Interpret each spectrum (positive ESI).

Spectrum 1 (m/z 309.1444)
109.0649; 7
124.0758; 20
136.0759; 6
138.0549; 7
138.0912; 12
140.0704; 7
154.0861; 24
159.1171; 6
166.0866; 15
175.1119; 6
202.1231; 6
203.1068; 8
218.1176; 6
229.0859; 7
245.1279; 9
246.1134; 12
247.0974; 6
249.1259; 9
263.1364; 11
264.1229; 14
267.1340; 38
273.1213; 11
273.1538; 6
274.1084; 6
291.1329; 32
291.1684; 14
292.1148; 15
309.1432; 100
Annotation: Composition C15H21N2O5+; not identified further. Estimated probability 0.98. Elutes at 218 s.
Peak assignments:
309.1432: C15H21N2O5+ precursor
291.1329: C15H19N2O4+
274.1084: C15H16NO4+
267.1340: C13H19N2O4+
264.1229: C14H18NO4+
247.0974: C14H15O4+
246.1134: C14H16NO3+
245.1279: C14H17N2O2+
229.0859: C14H13O3+
218.1176: C13H16NO2+
203.1068: C13H15O2+
202.1231: C13H16NO+
175.1119: C12H15O+
166.0866: C9H12NO2+
159.1171: C12H15+
154.0861: C8H12NO2+
140.0704: C7H10NO2+
138.0912: C8H12NO+
138.0549: C7H8NO2+
136.0759: C8H10NO+
124.0758: C7H10NO+
109.0649: C7H9O+

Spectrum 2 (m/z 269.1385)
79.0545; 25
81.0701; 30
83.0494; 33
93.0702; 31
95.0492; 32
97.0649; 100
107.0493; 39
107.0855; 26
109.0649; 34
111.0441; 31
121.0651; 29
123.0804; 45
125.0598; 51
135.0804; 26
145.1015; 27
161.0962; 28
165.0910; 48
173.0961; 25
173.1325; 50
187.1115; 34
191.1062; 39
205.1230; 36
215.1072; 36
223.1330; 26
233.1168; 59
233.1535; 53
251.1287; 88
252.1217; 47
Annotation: No confident match or formula. Elutes at 218 s.

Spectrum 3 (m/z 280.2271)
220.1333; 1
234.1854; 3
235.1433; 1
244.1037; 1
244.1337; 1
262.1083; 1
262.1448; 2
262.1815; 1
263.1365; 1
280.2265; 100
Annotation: Not annotated. Elutes at 223 s.

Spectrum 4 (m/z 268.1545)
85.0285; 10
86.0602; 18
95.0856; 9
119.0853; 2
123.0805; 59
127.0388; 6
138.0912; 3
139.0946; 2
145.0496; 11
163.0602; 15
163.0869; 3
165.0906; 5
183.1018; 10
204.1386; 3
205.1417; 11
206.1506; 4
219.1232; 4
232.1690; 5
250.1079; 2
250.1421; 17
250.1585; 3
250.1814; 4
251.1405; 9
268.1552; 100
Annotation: Composition C14H22NO4+; not identified further. Estimated probability 0.99. Elutes at 225 s.
Peak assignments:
268.1552: C14H22NO4+ precursor
204.1386: C13H18NO+
183.1018: C10H15O3+
165.0906: C10H13O2+
145.0496: C6H9O4+
138.0912: C8H12NO+
127.0388: C6H7O3+
123.0805: C8H11O+
95.0856: C7H11+
86.0602: C4H8NO+
85.0285: C4H5O2+

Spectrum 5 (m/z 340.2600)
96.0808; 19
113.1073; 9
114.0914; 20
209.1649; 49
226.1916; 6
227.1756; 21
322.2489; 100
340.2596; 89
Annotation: Composition C18H34N3O3+; not identified further. Estimated probability 0.99. Elutes at 225 s.
Peak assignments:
340.2596: C18H34N3O3+ precursor
322.2489: C18H32N3O2+
227.1756: C12H23N2O2+
226.1916: C12H24N3O+
209.1649: C12H21N2O+
114.0914: C6H12NO+
113.1073: C6H13N2+
96.0808: C6H10N+

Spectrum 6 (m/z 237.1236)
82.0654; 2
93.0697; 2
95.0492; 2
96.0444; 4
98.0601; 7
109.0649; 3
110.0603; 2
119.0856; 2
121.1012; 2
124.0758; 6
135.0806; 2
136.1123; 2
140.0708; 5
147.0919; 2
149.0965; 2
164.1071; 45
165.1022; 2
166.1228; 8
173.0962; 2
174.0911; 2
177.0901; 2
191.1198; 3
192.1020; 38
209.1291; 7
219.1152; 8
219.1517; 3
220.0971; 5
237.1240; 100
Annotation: Composition C12H17N2O3+; not identified further. Estimated probability 1.00. Elutes at 226 s.
Peak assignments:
237.1240: C12H17N2O3+ precursor
220.0971: C12H14NO3+
209.1291: C11H17N2O2+
192.1020: C11H14NO2+
177.0901: C11H13O2+
174.0911: C11H12NO+
166.1228: C10H16NO+
165.1022: C9H13N2O+
164.1071: C10H14NO+
149.0965: C10H13O+
140.0708: C7H10NO2+
136.1123: C9H14N+
135.0806: C9H11O+
124.0758: C7H10NO+
121.1012: C9H13+
110.0603: C6H8NO+
109.0649: C7H9O+
98.0601: C5H8NO+
96.0444: C5H6NO+
95.0492: C6H7O+
93.0697: C7H9+
82.0654: C5H8N+

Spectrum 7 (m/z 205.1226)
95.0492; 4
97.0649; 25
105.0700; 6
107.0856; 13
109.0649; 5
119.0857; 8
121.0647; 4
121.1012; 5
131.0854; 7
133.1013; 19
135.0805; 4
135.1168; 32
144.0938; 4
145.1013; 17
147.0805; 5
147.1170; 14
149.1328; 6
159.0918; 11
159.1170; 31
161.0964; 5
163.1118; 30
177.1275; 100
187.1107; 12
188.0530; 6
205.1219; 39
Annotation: Composition C13H17O2+; not identified further. Estimated probability 1.00. Elutes at 226 s.
Peak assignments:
205.1219: C13H17O2+ precursor
177.1275: C12H17O+
163.1118: C11H15O+
161.0964: C11H13O+
159.1170: C12H15+
149.1328: C11H17+
147.1170: C11H15+
147.0805: C10H11O+
145.1013: C11H13+
135.1168: C10H15+
135.0805: C9H11O+
133.1013: C10H13+
131.0854: C10H11+
121.1012: C9H13+
119.0857: C9H11+
109.0649: C7H9O+
107.0856: C8H11+
105.0700: C8H9+
97.0649: C6H9O+
95.0492: C6H7O+

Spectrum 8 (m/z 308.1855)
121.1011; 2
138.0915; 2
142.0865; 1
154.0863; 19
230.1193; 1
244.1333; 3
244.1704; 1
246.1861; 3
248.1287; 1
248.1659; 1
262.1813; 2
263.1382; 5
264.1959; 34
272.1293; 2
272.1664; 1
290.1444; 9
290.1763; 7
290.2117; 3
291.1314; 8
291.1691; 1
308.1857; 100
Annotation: Best ion formula, uncertain: C17H26NO4+. Estimated probability 0.88. Elutes at 227 s.
Peak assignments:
308.1857: C17H26NO4+ precursor
290.1763: C17H24NO3+
264.1959: C16H26NO2+
262.1813: C16H24NO2+
246.1861: C16H24NO+
244.1333: C15H18NO2+
154.0863: C8H12NO2+
138.0915: C8H12NO+
121.1011: C9H13+

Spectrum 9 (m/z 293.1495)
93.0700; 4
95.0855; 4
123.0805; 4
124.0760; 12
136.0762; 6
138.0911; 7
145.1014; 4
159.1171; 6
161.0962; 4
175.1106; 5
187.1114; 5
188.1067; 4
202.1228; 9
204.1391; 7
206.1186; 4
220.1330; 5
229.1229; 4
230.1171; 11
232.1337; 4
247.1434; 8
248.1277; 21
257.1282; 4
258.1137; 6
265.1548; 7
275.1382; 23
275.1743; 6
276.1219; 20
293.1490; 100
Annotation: C15H21N2O4+; most likely C15H20N2O4 as [M+H]+. No structure assigned. Estimated probability 0.72. Elutes at 227 s.
Peak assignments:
293.1490: C15H21N2O4+ precursor
276.1219: C15H18NO4+
275.1382: C15H19N2O3+
265.1548: C14H21N2O3+
258.1137: C15H16NO3+
257.1282: C15H17N2O2+
248.1277: C14H18NO3+
247.1434: C14H19N2O2+
232.1337: C14H18NO2+
230.1171: C14H16NO2+
220.1330: C13H18NO2+
204.1391: C13H18NO+
202.1228: C13H16NO+
188.1067: C12H14NO+
187.1114: C13H15O+
161.0962: C11H13O+
159.1171: C12H15+
145.1014: C11H13+
138.0911: C8H12NO+
136.0762: C8H10NO+
124.0760: C7H10NO+
123.0805: C8H11O+
95.0855: C7H11+
93.0700: C7H9+
Ranked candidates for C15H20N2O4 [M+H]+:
Bripiodionen, CC(C)C1OC(=C2C(=O)C(CC(N)=O)N=C2O)C=CC1C 0.17
Epiderstatin, CC1CC(C)C(O)=NC1=CC(=O)CC1CC(=O)N=C(O)C1 0.09
something else 0.74

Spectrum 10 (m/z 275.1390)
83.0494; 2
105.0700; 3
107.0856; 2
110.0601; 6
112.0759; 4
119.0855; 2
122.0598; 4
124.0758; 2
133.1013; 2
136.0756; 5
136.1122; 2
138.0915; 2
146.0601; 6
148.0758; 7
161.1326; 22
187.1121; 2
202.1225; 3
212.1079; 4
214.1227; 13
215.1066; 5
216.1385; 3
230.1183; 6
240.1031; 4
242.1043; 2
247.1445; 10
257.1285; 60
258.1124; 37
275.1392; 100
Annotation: Composition C15H19N2O3+; not identified further. Estimated probability 0.99. Elutes at 229 s.
Peak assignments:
275.1392: C15H19N2O3+ precursor
258.1124: C15H16NO3+
257.1285: C15H17N2O2+
247.1445: C14H19N2O2+
230.1183: C14H16NO2+
216.1385: C14H18NO+
215.1066: C14H15O2+
214.1227: C14H16NO+
212.1079: C14H14NO+
202.1225: C13H16NO+
161.1326: C12H17+
148.0758: C9H10NO+
146.0601: C9H8NO+
136.0756: C8H10NO+
122.0598: C7H8NO+
119.0855: C9H11+
112.0759: C6H10NO+
110.0601: C6H8NO+
105.0700: C8H9+

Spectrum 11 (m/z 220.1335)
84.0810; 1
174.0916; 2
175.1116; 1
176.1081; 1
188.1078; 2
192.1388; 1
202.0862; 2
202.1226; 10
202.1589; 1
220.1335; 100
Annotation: Composition C13H18NO2+; not identified further. Estimated probability 1.00. Elutes at 229 s.
Peak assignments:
220.1335: C13H18NO2+ precursor
202.1226: C13H16NO+
192.1388: C12H18NO+
188.1078: C12H14NO+
175.1116: C12H15O+
174.0916: C11H12NO+
84.0810: C5H10N+

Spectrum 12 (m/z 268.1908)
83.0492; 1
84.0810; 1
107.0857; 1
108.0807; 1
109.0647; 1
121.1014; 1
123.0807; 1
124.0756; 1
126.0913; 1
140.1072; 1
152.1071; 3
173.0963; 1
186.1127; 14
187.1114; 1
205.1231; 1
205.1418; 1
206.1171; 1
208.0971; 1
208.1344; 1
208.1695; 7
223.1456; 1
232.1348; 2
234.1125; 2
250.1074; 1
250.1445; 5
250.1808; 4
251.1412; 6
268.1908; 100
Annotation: Composition C15H26NO3+; not identified further. Estimated probability 0.99. Elutes at 231 s.
Peak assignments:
268.1908: C15H26NO3+ precursor
250.1808: C15H24NO2+
208.1695: C13H22NO+
206.1171: C12H16NO2+
205.1231: C13H17O2+
187.1114: C13H15O+
186.1127: C9H16NO3+
173.0963: C12H13O+
152.1071: C9H14NO+
140.1072: C8H14NO+
126.0913: C7H12NO+
124.0756: C7H10NO+
123.0807: C8H11O+
121.1014: C9H13+
109.0647: C7H9O+
108.0807: C7H10N+
107.0857: C8H11+
84.0810: C5H10N+
83.0492: C5H7O+

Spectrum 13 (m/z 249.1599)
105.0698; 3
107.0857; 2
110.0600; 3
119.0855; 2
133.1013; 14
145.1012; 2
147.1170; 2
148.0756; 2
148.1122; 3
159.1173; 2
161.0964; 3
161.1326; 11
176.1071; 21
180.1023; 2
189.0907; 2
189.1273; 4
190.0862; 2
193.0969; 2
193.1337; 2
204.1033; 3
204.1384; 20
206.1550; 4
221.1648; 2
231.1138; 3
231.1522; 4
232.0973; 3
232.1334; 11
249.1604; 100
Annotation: Composition C14H21N2O2+; not identified further. Estimated probability 1.00. Elutes at 233 s.
Peak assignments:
249.1604: C14H21N2O2+ precursor
232.1334: C14H18NO2+
221.1648: C13H21N2O+
206.1550: C13H20NO+
204.1384: C13H18NO+
193.1337: C11H17N2O+
193.0969: C10H13N2O2+
190.0862: C11H12NO2+
189.1273: C13H17O+
189.0907: C12H13O2+
180.1023: C10H14NO2+
176.1071: C11H14NO+
161.1326: C12H17+
161.0964: C11H13O+
159.1173: C12H15+
148.1122: C10H14N+
148.0756: C9H10NO+
147.1170: C11H15+
145.1012: C11H13+
133.1013: C10H13+
119.0855: C9H11+
110.0600: C6H8NO+
107.0857: C8H11+
105.0698: C8H9+

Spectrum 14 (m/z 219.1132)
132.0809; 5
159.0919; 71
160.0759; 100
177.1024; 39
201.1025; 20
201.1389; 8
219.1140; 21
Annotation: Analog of C5:0 Serotonin (CCCCC(=O)NCCc1c[nH]c2ccc(O)cc12); mass difference -42.0470, -C3H6. Formula C12H14N2O2, [M+H]+. The link is tentative. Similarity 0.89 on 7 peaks. Elutes at 236 s.
Peak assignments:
219.1140: C12H15N2O2+ precursor
201.1025: C12H13N2O+
177.1024: C10H13N2O+
160.0759: C10H10NO+
159.0919: C10H11N2+
132.0809: C9H10N+

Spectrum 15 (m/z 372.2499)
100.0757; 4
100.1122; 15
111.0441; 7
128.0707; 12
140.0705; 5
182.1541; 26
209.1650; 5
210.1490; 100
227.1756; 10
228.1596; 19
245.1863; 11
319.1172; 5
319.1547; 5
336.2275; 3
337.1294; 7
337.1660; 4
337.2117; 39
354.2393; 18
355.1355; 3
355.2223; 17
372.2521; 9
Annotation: C18H34N3O5+; most likely C18H33N3O5 as [M+H]+. No structure assigned. Class: Fatty Acyls. Estimated probability 0.76. Elutes at 237 s.
Peak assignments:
372.2521: C18H34N3O5+ precursor
355.2223: C18H31N2O5+
354.2393: C18H32N3O4+
337.2117: C18H29N2O4+
245.1863: C12H25N2O3+
228.1596: C12H22NO3+
227.1756: C12H23N2O2+
210.1490: C12H20NO2+
209.1650: C12H21N2O+
182.1541: C11H20NO+
140.0705: C7H10NO2+
128.0707: C6H10NO2+
111.0441: C6H7O2+
100.1122: C6H14N+

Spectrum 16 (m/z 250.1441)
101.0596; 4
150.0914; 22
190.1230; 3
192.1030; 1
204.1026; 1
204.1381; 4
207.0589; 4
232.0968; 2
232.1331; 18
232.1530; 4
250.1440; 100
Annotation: Composition C14H20NO3+; not identified further. Estimated probability 1.00. Elutes at 238 s.
Peak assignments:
250.1440: C14H20NO3+ precursor
232.1331: C14H18NO2+
204.1381: C13H18NO+
204.1026: C12H14NO2+
190.1230: C12H16NO+
150.0914: C9H12NO+
101.0596: C5H9O2+

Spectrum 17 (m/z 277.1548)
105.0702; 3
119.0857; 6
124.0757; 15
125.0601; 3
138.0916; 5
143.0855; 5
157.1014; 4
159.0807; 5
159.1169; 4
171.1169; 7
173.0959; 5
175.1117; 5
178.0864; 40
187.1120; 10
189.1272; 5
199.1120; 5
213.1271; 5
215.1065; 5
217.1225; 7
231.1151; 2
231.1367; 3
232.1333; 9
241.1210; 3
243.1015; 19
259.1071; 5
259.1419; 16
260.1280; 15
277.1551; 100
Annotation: Composition C15H21N2O3+; not identified further. Estimated probability 0.91. Elutes at 241 s.
Peak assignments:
277.1551: C15H21N2O3+ precursor
260.1280: C15H18NO3+
232.1333: C14H18NO2+
217.1225: C14H17O2+
215.1065: C14H15O2+
199.1120: C14H15O+
189.1272: C13H17O+
187.1120: C13H15O+
178.0864: C10H12NO2+
175.1117: C12H15O+
173.0959: C12H13O+
171.1169: C13H15+
159.1169: C12H15+
159.0807: C11H11O+
157.1014: C12H13+
143.0855: C11H11+
138.0916: C8H12NO+
125.0601: C7H9O2+
124.0757: C7H10NO+
119.0857: C9H11+
105.0702: C8H9+

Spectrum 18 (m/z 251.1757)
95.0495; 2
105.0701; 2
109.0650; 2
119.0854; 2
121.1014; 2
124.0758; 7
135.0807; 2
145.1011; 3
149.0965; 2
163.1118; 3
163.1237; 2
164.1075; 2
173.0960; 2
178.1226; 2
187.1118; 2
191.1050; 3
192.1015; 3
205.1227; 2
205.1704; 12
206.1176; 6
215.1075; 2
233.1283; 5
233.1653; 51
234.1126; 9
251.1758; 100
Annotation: C14H23N2O2+; most likely C14H22N2O2 as [M+H]+. No structure assigned. Estimated probability 0.96. Elutes at 242 s.
Peak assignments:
251.1758: C14H23N2O2+ precursor
233.1653: C14H21N2O+
206.1176: C12H16NO2+
205.1704: C13H21N2+
192.1015: C11H14NO2+
187.1118: C13H15O+
173.0960: C12H13O+
164.1075: C10H14NO+
163.1118: C11H15O+
145.1011: C11H13+
124.0758: C7H10NO+

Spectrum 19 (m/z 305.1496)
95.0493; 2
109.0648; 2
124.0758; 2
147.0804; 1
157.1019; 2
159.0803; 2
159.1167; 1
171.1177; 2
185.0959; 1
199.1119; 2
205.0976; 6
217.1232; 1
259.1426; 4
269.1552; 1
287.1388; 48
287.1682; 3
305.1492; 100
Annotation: Best ion formula, uncertain: C16H21N2O4+. Estimated probability 0.63. Elutes at 242 s.
Peak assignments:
305.1492: C16H21N2O4+ precursor
287.1388: C16H19N2O3+
205.0976: C11H13N2O2+

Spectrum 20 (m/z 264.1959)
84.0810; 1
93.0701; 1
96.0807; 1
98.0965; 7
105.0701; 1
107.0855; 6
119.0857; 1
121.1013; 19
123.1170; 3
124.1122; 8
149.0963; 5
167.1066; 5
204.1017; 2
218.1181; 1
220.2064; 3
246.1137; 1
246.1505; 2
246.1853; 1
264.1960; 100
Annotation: Composition C16H26NO2+; not identified further. Estimated probability 1.00. Elutes at 243 s.
Peak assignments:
264.1960: C16H26NO2+ precursor
246.1853: C16H24NO+
220.2064: C15H26N+
167.1066: C10H15O2+
149.0963: C10H13O+
124.1122: C8H14N+
123.1170: C9H15+
121.1013: C9H13+
119.0857: C9H11+
107.0855: C8H11+
105.0701: C8H9+
98.0965: C6H12N+
96.0807: C6H10N+
93.0701: C7H9+
84.0810: C5H10N+

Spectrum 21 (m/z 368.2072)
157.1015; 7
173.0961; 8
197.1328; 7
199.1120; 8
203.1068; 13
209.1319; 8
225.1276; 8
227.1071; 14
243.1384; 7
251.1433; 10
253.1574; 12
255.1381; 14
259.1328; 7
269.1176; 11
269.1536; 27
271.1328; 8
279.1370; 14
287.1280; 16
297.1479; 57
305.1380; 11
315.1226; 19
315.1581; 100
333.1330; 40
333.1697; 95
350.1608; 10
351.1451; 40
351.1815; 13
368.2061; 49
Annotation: C19H30NO6+; most likely C19H26O6 as [M+NH4]+. No structure assigned. Estimated probability 0.99. Elutes at 244 s.
Peak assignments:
368.2061: C19H30NO6+ precursor
351.1815: C19H27O6+
333.1697: C19H25O5+
315.1581: C19H23O4+
305.1380: C17H21O5+
297.1479: C19H21O3+
287.1280: C17H19O4+
279.1370: C19H19O2+
271.1328: C17H19O3+
269.1536: C18H21O2+
269.1176: C17H17O3+
259.1328: C16H19O3+
255.1381: C17H19O2+
251.1433: C18H19O+
243.1384: C16H19O2+
225.1276: C16H17O+
209.1319: C16H17+
203.1068: C13H15O2+
199.1120: C14H15O+
197.1328: C15H17+
173.0961: C12H13O+
157.1015: C12H13+

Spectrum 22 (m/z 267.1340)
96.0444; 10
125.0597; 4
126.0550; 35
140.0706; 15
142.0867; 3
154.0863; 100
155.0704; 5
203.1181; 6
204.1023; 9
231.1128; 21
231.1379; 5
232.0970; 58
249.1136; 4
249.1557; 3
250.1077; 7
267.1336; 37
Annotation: Composition C13H19N2O4+; not identified further. Estimated probability 0.97. Elutes at 246 s.
Peak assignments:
267.1336: C13H19N2O4+ precursor
250.1077: C13H16NO4+
232.0970: C13H14NO3+
231.1128: C13H15N2O2+
204.1023: C12H14NO2+
203.1181: C12H15N2O+
155.0704: C8H11O3+
154.0863: C8H12NO2+
140.0706: C7H10NO2+
126.0550: C6H8NO2+
125.0597: C7H9O2+
96.0444: C5H6NO+

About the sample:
Source given for the study: environmental samples
MS platform: Q Exactive
Study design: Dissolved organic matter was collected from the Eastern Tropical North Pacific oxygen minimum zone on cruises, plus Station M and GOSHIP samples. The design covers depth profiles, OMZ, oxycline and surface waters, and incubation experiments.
Extract: solid phase extraction (PPL), methanol
Material: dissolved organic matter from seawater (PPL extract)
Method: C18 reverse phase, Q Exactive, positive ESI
Data set: Lab ETNP 2017 and 2018
Keywords: DOM, marine metabolomes
